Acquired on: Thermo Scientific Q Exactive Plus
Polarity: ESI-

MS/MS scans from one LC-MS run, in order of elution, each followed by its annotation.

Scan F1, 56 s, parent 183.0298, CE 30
71.0500 / 6, 95.0502 / 19 C6H7O-, 96.0453 / 4, 96.9598 / 3, 97.0295 / 21 C5H5O2-, 109.0293 / 5 C6H5O2-, 115.0397 / 5, 137.0242 / 4 C7H5O3-, 139.0400 / 100 C7H7O3-, 140.0437 / 3, 140.0716 / 13, 140.0828 / 19, 165.0193 / 6 C8H5O4-, 183.0300 / 98 C8H7O5- precursor
-> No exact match. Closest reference: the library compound, O=C(O)CCc1ccc(O)cc1O ([M-H]- 181.0506), shifted by +1.9793 (+O -CH2). Formula C8H8O5, [M-H]-. The formula is firmer than the structure.

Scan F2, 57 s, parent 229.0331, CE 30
73.0295 / 17 C3H5O2-, 114.0559 / 22, 117.0192 / 100 C4H5O4-, 131.0197 / 4, 156.9993 / 17, 185.0305 / 10
-> Ion formula C7H10NaO7-; adduct and structure open. This ion alone may not settle the call.

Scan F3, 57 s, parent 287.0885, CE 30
74.0247 / 6 C2H4NO2-, 88.0403 / 6 C3H6NO2-, 89.0243 / 21 C3H5O3-, 117.0193 / 20 C4H5O4-, 124.0074 / 11, 127.0512 / 6 C5H7N2O2-, 129.0193 / 6 C5H5O4-, 132.0301 / 16 C4H6NO4-, 147.0297 / 22 C5H7O5-, 151.0517 / 5 C7H7N2O2-, 159.0661 / 8 C7H11O4-, 169.0135 / 5 C7H5O5-, 197.0458 / 5 C9H9O5-, 197.0937 / 6 C9H13N2O3-, 241.0830 / 100 C10H13N2O5-, 242.0867 / 6, 269.0197 / 8, 287.0879 / 25 C11H15N2O7- precursor
-> Ion formula C11H15N2O7-; adduct and structure open.

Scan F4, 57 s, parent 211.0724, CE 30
96.9600 / 5, 111.0447 / 4, 123.0568 / 3, 124.0164 / 8, 139.0398 / 12 C7H7O3-, 149.0719 / 5 C8H9N2O-, 152.0121 / 3, 167.0343 / 4 C8H7O4-, 167.0825 / 100 C8H11N2O2-, 168.0867 / 4, 175.0610 / 10, 211.0724 / 99 C9H11N2O4- precursor
-> C9H11N2O4-; most likely C9H12N2O4 as [M-H]-. No structure assigned.

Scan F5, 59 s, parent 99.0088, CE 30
55.0189 / 31 C3H3O-, 71.0140 / 23 C3H3O2-, 81.9532 / 12, 99.0087 / 100 C4H3O3- precursor
-> C4H3O3-; most likely C4H4O3 as [M-H]-. No structure assigned.
Chance of each structure for C4H4O3 [M-H]-: 30% Succinic anhydride, O=C1CCC(=O)O1; 13% Vinylglyoxylate, C=CC(=O)C(=O)O; 4% 4-oxobut-3-enoic acid, O=C=CCC(=O)O; 53% not listed

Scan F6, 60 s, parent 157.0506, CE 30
69.0345 / 16 C4H5O-, 81.0344 / 3, 83.0502 / 49 C5H7O-, 85.0294 / 5 C4H5O2-, 85.0658 / 6 C5H9O-, 89.0243 / 100 C3H5O3-, 95.0502 / 30 C6H7O-, 97.0042 / 7, 113.0243 / 4 C5H5O3-, 113.0607 / 41 C6H9O2-, 114.0302 / 3, 129.0043 / 13, 157.0504 / 89 C7H9O4- precursor
-> C7H9O4-; most likely C7H10O4 as [M-H]-. No structure assigned.

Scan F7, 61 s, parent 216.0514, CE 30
86.0247 / 26 C3H4NO2-, 89.0244 / 100 C3H5O3-, 128.0717 / 3, 144.0305 / 6 C5H6NO4-, 172.0614 / 19 C7H10NO4-, 216.0507 / 6 C8H10NO6- precursor
-> Ion formula C8H10NO6-; adduct and structure open. This ion alone may not settle the call.

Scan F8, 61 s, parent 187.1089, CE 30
59.0138 / 12 C2H3O2-, 73.0406 / 23 C2H5N2O-, 88.0403 / 11 C3H6NO2-, 100.0403 / 8 C4H6NO2-, 100.0768 / 9 C5H10NO-, 102.0559 / 33 C4H8NO2-, 116.0352 / 14 C4H6NO3-, 125.0242 / 12, 128.0351 / 34 C5H6NO3-, 130.0873 / 55 C6H12NO2-, 142.9637 / 7, 143.1188 / 69 C7H15N2O-, 144.0302 / 10, 144.0667 / 21 C6H10NO3-, 145.0619 / 13 C5H9N2O3-, 145.0983 / 16 C6H13N2O2-, 170.0460 / 8, 187.1088 / 100 C8H15N2O3- precursor
-> C8H15N2O3-; most likely C8H16N2O3 as [M-H]-. No structure assigned. Class: Carboxylic acids and derivatives.

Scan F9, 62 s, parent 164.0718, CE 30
72.0090 / 30 C2H2NO2-, 75.0087 / 11, 89.0243 / 6, 93.0346 / 4, 147.0450 / 100 C9H7O2-, 148.0486 / 3, 164.0717 / 69 C9H10NO2- precursor
-> Neutral formula C9H11NO2 ([M-H]-); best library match Phenylalanine, SMILES NC(Cc1ccccc1)C(=O)O.

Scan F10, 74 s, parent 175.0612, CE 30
73.0295 / 26 C3H5O2-, 85.0293 / 1, 95.0502 / 11 C6H7O-, 111.0449 / 3 C6H7O2-, 113.0608 / 3 C6H9O2-, 121.0292 / 1, 129.0555 / 3 C6H9O3-, 146.9616 / 2, 157.0143 / 1, 157.0506 / 1 C7H9O4-, 175.0611 / 100 C7H11O5- precursor
-> Ion formula C7H11O5-; adduct and structure open.

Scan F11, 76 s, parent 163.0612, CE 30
71.0138 / 11 C3H3O2-, 73.0294 / 100 C3H5O2-, 81.0345 / 4 C5H5O-, 83.0138 / 4, 99.0450 / 18 C5H7O2-, 101.0242 / 3, 117.0556 / 3, 145.0505 / 37 C6H9O4-, 163.0611 / 80 C6H11O5- precursor
-> Ion formula C6H11O5-; adduct and structure open.

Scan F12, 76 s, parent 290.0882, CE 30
87.0087 / 10 C3H3O3-, 101.0242 / 4, 128.0352 / 100 C5H6NO3-, 170.0457 / 10 C7H8NO4-, 200.0563 / 50 C8H10NO5-, 203.0383 / 4, 230.0669 / 5 C9H12NO6-, 290.0885 / 33 C11H16NO8- precursor
-> C11H16NO8-; most likely C11H17NO8 as [M-H]-. No structure assigned. Class: Carboxylic acids and derivatives.
Chance of each structure for C11H17NO8 [M-H]-: 30% N-Fructosyl pyroglutamate, O=C(O)C1CCC(=O)N1CC1(O)OC(CO)C(O)C1O; 17% O=C(O)C1CCC(=O)N1CC1(O)OCC(O)C(O)C1O; 5% O=C(CN1C(=O)CCC1C(=O)O)C(O)C(O)C(O)CO; 48% not listed
